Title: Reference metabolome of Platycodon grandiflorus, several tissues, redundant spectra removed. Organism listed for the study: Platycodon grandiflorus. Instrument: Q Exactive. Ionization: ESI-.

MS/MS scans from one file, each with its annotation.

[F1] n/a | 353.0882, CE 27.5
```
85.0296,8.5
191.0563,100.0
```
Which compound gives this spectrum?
Chlorogenic Acid, C16H18O9, [M-H]-, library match (level 2). SMILES C1C(OC(=O)C=Cc2ccc(O)c(O)c2)C(O)C(O)CC1(O)C(=O)O Ambiguous: 1-Caffeoylquinic acid (O=C(C=Cc1ccc(O)c(O)c1)OC1(C(=O)O)CC(O)C(O)C(O)C1) fits too. Class: Organooxygen compounds.
Peak assignments: m/z 85.0296 C4H5O2-; m/z 191.0563 C7H11O6-

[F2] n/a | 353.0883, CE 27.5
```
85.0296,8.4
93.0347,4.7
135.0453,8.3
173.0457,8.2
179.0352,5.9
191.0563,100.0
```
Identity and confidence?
Chlorogenic Acid, O=C(C=Cc1ccc(O)c(O)c1)OC1CC(O)(C(=O)O)CC(O)C1O; C16H18O9, [M-H]-. No standard was run. Class: Organooxygen compounds.
Chance of each structure for C16H18O9 [M-H]-: Chlorogenic Acid, O=C(C=Cc1ccc(O)c(O)c1)OC1CC(O)(C(=O)O)CC(O)C1O, p=0.90; other, p=0.10
Peak assignments: m/z 85.0296 C4H5O2-; m/z 93.0347 C6H5O-; m/z 135.0453 C8H7O2-; m/z 173.0457 C7H9O5-; m/z 179.0352 C9H7O4- caffeate; m/z 191.0563 C7H11O6- quinate

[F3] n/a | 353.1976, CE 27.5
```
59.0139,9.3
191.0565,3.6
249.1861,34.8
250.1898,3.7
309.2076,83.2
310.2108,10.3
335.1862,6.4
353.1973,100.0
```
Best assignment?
The ion is C19H29O6-.
Peak assignments: m/z 59.0139 C2H3O2-; m/z 191.0565 C7H11O6-; m/z 249.1861 C16H25O2-; m/z 309.2076 C18H29O4- (loss of CO2); m/z 335.1862 C19H27O5- (loss of H2O); m/z 353.1973 C19H29O6- precursor

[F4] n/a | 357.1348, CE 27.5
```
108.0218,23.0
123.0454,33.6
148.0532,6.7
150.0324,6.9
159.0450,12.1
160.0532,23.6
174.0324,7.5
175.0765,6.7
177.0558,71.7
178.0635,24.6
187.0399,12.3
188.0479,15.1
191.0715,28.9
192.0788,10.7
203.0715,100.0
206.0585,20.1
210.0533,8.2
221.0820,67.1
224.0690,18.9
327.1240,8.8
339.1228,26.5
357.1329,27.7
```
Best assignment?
Likely formula C20H22O6 ([M-H]-, ion C20H21O6-).
Peak assignments: m/z 108.0218 C6H4O2-•; m/z 123.0454 C7H7O2-; m/z 159.0450 C10H7O2-; m/z 160.0532 C10H8O2-•; m/z 175.0765 C11H11O2-; m/z 177.0558 C10H9O3-; m/z 178.0635 C10H10O3-•; m/z 187.0399 C11H7O3-; m/z 188.0479 C11H8O3-•; m/z 191.0715 C11H11O3-; m/z 192.0788 C11H12O3-•; m/z 203.0715 C12H11O3-; m/z 206.0585 C11H10O4-•; m/z 221.0820 C12H13O4-; m/z 224.0690 C11H12O5-•; m/z 327.1240 C19H19O5- (loss of CH2O); m/z 357.1329 C20H21O6- precursor

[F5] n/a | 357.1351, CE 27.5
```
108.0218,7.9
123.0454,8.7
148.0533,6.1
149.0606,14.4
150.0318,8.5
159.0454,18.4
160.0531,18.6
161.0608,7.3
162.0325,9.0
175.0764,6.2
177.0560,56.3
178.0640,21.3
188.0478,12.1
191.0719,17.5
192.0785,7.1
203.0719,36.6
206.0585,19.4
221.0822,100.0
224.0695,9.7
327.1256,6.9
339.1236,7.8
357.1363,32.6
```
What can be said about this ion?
The ion is C20H21O6-.
Peak assignments: m/z 123.0454 C7H7O2-; m/z 149.0606 C9H9O2-; m/z 159.0454 C10H7O2-; m/z 160.0531 C10H8O2-•; m/z 161.0608 C10H9O2-; m/z 175.0764 C11H11O2-; m/z 177.0560 C10H9O3-; m/z 178.0640 C10H10O3-•; m/z 188.0478 C11H8O3-•; m/z 191.0719 C11H11O3-; m/z 203.0719 C12H11O3-; m/z 206.0585 C11H10O4-•; m/z 221.0822 C12H13O4-; m/z 327.1256 C19H19O5- (loss of CH2O); m/z 339.1236 C20H19O5- (loss of H2O); m/z 357.1363 C20H21O6- precursor

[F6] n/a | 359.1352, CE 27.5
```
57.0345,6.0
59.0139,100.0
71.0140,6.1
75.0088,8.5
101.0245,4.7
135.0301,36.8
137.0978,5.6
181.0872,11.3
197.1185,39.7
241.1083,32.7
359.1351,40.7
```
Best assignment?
Likely formula C16H24O9 ([M-H]-, ion C16H23O9-).
Peak assignments: m/z 57.0345 C3H5O-; m/z 59.0139 C2H3O2-; m/z 71.0140 C3H3O2-; m/z 75.0088 C2H3O3-; m/z 101.0245 C4H5O3-; m/z 135.0301 C4H7O5-; m/z 137.0978 C9H13O-; m/z 181.0872 C10H13O3-; m/z 197.1185 C11H17O3-; m/z 241.1083 C12H17O5-; m/z 359.1351 C16H23O9- precursor

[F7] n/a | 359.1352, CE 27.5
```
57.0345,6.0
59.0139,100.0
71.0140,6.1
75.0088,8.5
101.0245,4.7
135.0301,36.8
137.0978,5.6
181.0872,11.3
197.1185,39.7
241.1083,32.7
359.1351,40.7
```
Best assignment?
Likely formula C16H24O9 ([M-H]-, ion C16H23O9-).
Peak assignments: m/z 57.0345 C3H5O-; m/z 59.0139 C2H3O2-; m/z 71.0140 C3H3O2-; m/z 75.0088 C2H3O3-; m/z 101.0245 C4H5O3-; m/z 135.0301 C4H7O5-; m/z 137.0978 C9H13O-; m/z 181.0872 C10H13O3-; m/z 197.1185 C11H17O3-; m/z 241.1083 C12H17O5-; m/z 359.1351 C16H23O9- precursor

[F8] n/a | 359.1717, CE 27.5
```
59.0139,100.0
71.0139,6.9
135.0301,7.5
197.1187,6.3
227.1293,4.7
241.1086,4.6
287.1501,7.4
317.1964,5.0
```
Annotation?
The ion is C17H27O8-.
Peak assignments: m/z 59.0139 C2H3O2-; m/z 71.0139 C3H3O2-; m/z 135.0301 C4H7O5-; m/z 197.1187 C11H17O3-; m/z 227.1293 C12H19O4-; m/z 241.1086 C12H17O5-; m/z 287.1501 C14H23O6- (loss of C3H4O2)

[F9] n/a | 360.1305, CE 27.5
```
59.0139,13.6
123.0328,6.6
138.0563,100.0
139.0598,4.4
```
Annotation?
The ion is C15H22NO9-.
Peak assignments: m/z 59.0139 C2H3O2-; m/z 138.0563 C7H8NO2-

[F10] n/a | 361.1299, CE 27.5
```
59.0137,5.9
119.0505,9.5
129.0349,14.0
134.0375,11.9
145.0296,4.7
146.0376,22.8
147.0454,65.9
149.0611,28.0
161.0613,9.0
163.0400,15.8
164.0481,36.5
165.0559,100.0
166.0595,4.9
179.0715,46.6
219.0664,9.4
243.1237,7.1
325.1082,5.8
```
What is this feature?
Likely formula C19H22O7 ([M-H]-, ion C19H21O7-).
Peak assignments: m/z 59.0137 C2H3O2-; m/z 119.0505 C8H7O-; m/z 129.0349 C9H5O-; m/z 134.0375 C8H6O2-•; m/z 145.0296 C9H5O2-; m/z 146.0376 C9H6O2-•; m/z 147.0454 C9H7O2-; m/z 149.0611 C9H9O2-; m/z 161.0613 C10H9O2-; m/z 163.0400 C9H7O3-; m/z 164.0481 C9H8O3-•; m/z 165.0559 C9H9O3-; m/z 179.0715 C10H11O3-; m/z 219.0664 C12H11O4-; m/z 325.1082 C19H17O5- (loss of 2 H2O)

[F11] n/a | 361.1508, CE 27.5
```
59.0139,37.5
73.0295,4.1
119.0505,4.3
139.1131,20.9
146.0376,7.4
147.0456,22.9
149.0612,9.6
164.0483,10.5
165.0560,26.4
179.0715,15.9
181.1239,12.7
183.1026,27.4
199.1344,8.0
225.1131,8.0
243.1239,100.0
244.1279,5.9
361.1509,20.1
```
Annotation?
Likely formula C16H26O9 ([M-H]-, ion C16H25O9-).
Peak assignments: m/z 59.0139 C2H3O2-; m/z 73.0295 C3H5O2-; m/z 119.0505 C8H7O-; m/z 139.1131 C9H15O-; m/z 147.0456 C9H7O2-; m/z 149.0612 C9H9O2-; m/z 164.0483 C9H8O3-•; m/z 165.0560 C9H9O3-; m/z 179.0715 C10H11O3-; m/z 181.1239 C11H17O2-; m/z 183.1026 C10H15O3-; m/z 199.1344 C11H19O3-; m/z 225.1131 C12H17O4-; m/z 243.1239 C12H19O5-; m/z 361.1509 C16H25O9- precursor

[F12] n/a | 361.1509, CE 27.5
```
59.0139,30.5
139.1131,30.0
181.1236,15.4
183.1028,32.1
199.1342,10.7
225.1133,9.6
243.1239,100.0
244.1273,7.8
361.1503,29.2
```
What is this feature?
The ion is C16H25O9-.
Peak assignments: m/z 59.0139 C2H3O2-; m/z 139.1131 C9H15O-; m/z 181.1236 C11H17O2-; m/z 183.1028 C10H15O3-; m/z 199.1342 C11H19O3-; m/z 225.1133 C12H17O4-; m/z 243.1239 C12H19O5-; m/z 361.1503 C16H25O9- precursor
